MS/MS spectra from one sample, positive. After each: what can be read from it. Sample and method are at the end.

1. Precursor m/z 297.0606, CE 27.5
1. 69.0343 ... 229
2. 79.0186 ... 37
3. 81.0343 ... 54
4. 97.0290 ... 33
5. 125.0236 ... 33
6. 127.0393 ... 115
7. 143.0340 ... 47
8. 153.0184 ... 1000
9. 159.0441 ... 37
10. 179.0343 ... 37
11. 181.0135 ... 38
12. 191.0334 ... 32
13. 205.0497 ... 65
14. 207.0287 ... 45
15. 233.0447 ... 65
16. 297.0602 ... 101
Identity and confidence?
The ion is C13H13O8+.

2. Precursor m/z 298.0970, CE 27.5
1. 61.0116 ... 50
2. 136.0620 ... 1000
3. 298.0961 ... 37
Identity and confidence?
Characteristic ions: 136.0620 protonated adenine. 5'-methylthioadenosine, C11H15N5O3S, [M+H]+, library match (level 2). SMILES n1cn(C2OC(CSC)C(O)C2O)c2ncnc(N)c12. (Nucleosides, nucleotides, and analogues / 5-deoxyribonucleosides).

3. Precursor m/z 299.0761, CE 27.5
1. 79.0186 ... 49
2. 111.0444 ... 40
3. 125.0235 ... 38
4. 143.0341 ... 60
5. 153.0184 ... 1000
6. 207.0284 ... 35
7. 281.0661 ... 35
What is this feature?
Fragments: 153.0184 C7H5O4+, 143.0341 C6H7O4+, 111.0444 C6H7O2+, 79.0186 C5H3O+. The ion is C13H15O8+. Class: Benzene and substituted derivatives.

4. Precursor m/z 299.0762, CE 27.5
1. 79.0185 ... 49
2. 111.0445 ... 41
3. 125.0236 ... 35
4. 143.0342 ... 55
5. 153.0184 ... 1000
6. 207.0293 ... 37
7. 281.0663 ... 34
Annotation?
The ion is C13H15O8+. Class: Benzene and substituted derivatives.

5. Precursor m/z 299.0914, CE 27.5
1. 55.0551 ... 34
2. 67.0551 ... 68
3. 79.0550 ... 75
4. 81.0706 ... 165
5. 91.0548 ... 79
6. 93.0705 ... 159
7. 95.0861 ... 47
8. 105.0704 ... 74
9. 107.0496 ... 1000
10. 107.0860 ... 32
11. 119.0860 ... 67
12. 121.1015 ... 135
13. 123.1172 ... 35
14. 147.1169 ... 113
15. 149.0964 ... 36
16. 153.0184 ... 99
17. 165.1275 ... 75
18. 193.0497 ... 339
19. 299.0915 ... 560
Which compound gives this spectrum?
Ion C17H15O5+, likely [M+H]+ of C17H14O5; structure open.

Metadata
Species named by the depositors: Calliandra haematocephala
Acquired on: Q Exactive
Study: Reference metabolome of Calliandra haematocephala, several tissues, redundant spectra removed
